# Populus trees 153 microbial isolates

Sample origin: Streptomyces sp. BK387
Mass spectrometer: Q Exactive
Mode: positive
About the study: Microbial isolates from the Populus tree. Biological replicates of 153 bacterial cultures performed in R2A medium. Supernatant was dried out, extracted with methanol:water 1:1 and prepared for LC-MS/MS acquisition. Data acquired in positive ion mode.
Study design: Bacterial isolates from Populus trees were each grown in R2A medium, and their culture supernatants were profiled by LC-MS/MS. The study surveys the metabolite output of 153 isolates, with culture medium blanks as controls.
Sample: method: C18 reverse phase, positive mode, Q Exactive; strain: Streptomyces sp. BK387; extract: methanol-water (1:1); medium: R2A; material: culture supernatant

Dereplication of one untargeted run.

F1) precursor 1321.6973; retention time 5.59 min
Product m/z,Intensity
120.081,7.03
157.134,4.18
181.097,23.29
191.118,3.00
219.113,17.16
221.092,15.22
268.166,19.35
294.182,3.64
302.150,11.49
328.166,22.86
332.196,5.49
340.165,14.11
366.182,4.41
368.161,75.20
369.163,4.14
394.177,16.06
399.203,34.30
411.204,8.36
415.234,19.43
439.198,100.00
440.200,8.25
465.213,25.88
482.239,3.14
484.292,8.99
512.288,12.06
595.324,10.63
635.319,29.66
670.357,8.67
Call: Unknown.

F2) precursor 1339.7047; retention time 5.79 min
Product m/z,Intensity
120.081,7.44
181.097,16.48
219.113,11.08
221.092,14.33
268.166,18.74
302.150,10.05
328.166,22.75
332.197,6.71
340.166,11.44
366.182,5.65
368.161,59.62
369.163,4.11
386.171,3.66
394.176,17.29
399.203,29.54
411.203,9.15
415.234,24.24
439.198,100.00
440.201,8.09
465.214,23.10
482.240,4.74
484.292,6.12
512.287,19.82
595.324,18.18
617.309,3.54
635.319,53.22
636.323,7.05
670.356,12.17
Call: Unknown.

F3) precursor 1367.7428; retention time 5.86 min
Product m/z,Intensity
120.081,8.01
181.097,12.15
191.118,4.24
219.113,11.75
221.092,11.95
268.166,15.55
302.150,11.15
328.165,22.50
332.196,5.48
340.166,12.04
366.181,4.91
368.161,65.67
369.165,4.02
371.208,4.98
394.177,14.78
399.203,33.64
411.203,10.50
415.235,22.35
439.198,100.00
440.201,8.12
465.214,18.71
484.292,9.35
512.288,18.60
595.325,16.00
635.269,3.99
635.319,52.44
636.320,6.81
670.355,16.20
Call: No annotation.

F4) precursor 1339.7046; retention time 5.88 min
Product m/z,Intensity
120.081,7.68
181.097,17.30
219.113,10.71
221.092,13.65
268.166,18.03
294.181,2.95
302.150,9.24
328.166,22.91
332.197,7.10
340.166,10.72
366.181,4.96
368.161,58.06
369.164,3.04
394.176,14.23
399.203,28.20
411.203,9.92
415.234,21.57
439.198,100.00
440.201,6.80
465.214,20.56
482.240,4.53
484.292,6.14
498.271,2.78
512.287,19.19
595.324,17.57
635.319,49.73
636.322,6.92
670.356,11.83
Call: Unassigned.

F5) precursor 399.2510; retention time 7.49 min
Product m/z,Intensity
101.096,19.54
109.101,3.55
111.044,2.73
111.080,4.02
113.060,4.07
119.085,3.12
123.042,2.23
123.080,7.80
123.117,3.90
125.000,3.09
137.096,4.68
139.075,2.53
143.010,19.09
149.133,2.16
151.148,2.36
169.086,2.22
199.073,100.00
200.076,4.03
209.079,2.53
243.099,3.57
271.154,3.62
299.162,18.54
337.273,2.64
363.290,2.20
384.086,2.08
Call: C18H39O7P, [M+H]+: Tri(butoxyethyl)phosphate or an isomer (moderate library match). CCCCOCCOP(=O)(OCCOCCCC)OCCOCCCC. Belongs to Organic acids and derivatives / Organic phosphoric acids and derivatives.
Assigned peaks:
  125.000 C2H6O4P+
  143.010 C2H8O5P+
  199.073 C6H16O5P+
  243.099 C8H20O6P+ (C10H20O lost)
  299.162 C12H28O6P+ (C6H12O lost)

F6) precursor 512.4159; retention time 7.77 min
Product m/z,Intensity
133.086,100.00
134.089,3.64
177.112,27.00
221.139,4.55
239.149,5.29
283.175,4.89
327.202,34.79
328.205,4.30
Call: Ion C26H58NO8+, likely [M+NH4]+ of C26H54O8; structure open. Likely class: Organooxygen compounds. Estimated probability 0.96.
Assigned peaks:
  133.086 C6H13O3+
  177.112 C8H17O4+
  221.139 C10H21O5+
  239.149 C10H23O6+
  283.175 C12H27O7+
  327.202 C14H31O8+ (C12H27N lost)
Structure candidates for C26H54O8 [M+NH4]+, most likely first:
  Dodecylheptaglycol, CCCCCCCCCCCCOCCOCCOCCOCCOCCOCCOCCO (0.38)
  CCCCCCCCCCC(C)OCCOCCOCCOCCOCCOCCOCCO (in silico) (0.04)
  CCCCCCCC(CCCC)OCCOCCOCCOCCOCCOCCOCCO (0.04)
  none of these (0.54)

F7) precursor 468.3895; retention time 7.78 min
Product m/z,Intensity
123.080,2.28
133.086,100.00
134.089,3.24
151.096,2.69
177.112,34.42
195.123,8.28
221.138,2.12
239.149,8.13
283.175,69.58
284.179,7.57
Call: Ion C24H54NO7+, likely [M+NH4]+ of C24H50O7; structure open. Likely class: Organooxygen compounds. Estimated probability 0.96.
Assigned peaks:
  195.123 C8H19O5+
  239.149 C10H23O6+
  283.175 C12H27O7+ (C12H27N lost)
Structure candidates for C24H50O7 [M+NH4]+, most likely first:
  Hexaethylene glycol monododecyl ether, CCCCCCCCCCCCOCCOCCOCCOCCOCCOCCO (0.30)
  CCCCCCCCCCC(C)OCCOCCOCCOCCOCCOCCO (in silico) (0.07)
  CC(C)CC(C)CC(CC(C)C)OCCOCCOCCOCCOCCOCCO (0.07)
  none of these (0.56)

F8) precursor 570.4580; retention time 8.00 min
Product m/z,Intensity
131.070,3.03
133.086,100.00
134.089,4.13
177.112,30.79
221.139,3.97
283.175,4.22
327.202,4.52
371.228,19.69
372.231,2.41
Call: Ion C29H64NO9+, likely [M+NH4]+ of C29H60O9; structure open. Likely class: Organooxygen compounds. Estimated probability 0.92.
Assigned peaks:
  133.086 C6H13O3+
  177.112 C8H17O4+
  283.175 C12H27O7+
  327.202 C14H31O8+
  371.228 C16H35O9+ (C13H29N lost)
Structure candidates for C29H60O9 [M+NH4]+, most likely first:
  CCCCCCCCCCCC(C)OCCOCCOCCOCCOCCOCCOCCOCCO (0.27)
  CCCCCCCCCCCCCOCCOCCOCCOCCOCCOCCOCCOCCO (0.18)
  none of these (0.55)

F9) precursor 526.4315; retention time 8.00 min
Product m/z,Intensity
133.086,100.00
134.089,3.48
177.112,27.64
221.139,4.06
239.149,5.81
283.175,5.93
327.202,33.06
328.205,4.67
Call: Ion C27H60NO8+, likely [M+NH4]+ of C27H56O8; structure open. Likely class: Organooxygen compounds. Estimated probability 0.98.
Assigned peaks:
  239.149 C10H23O6+
  283.175 C12H27O7+
  327.202 C14H31O8+ (C13H29N lost)
Structure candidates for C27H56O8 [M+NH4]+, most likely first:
  CCCCCCCCCCCCCOCCOCCOCCOCCOCCOCCOCCO (0.17)
  CCCCCCCCCCCC(C)OCCOCCOCCOCCOCCOCCOCCO (in silico) (0.09)
  none of these (0.74)

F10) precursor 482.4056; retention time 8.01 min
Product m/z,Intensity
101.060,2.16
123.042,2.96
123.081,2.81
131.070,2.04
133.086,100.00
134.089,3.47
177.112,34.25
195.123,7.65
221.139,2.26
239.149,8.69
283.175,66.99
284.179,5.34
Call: Ion C25H56NO7+, likely [M+NH4]+ of C25H52O7; structure open. Likely class: Organooxygen compounds. Estimated probability 0.90.
Assigned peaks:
  195.123 C8H19O5+
  239.149 C10H23O6+
  283.175 C12H27O7+ (C13H29N lost)
Structure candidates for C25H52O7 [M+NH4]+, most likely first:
  CCCCCCCCCCCCCOCCOCCOCCOCCOCCOCCO (0.24)
  CCCCCCCCCCCC(C)OCCOCCOCCOCCOCCOCCO (in silico) (0.08)
  none of these (0.68)

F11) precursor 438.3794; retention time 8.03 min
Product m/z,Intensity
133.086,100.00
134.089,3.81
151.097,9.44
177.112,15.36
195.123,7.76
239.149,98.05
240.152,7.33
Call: Ion C23H52NO6+, likely [M+NH4]+ of C23H48O6; structure open. Likely class: Organooxygen compounds. Estimated probability 0.92.
Assigned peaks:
  151.097 C6H15O4+
  195.123 C8H19O5+
  239.149 C10H23O6+ (C13H29N lost)
Structure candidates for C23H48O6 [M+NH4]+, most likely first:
  2-[2-[2-[2-(2-tridecoxyethoxy)ethoxy]ethoxy]ethoxy]ethanol, CCCCCCCCCCCCCOCCOCCOCCOCCOCCO (0.13)
  CCCCCCCCCCCC(C)OCCOCCOCCOCCOCCO (in silico) (0.12)
  none of these (0.75)

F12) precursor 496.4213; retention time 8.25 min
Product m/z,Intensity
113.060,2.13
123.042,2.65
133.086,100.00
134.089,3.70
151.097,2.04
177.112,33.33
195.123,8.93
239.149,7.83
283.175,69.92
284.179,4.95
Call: Ion C26H58NO7+, likely [M+NH4]+ of C26H54O7; structure open. Likely class: Organooxygen compounds. Estimated probability 0.95.
Assigned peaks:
  195.123 C8H19O5+
  239.149 C10H23O6+
  283.175 C12H27O7+
Structure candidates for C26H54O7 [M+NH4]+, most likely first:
  3,6,9,12,15,18-Hexaoxadotriacontan-1-ol, CCCCCCCCCCCCCCOCCOCCOCCOCCOCCOCCO (0.43)
  CCCCCCCCCCCCC(C)OCCOCCOCCOCCOCCOCCO (in silico) (0.07)
  none of these (0.50)
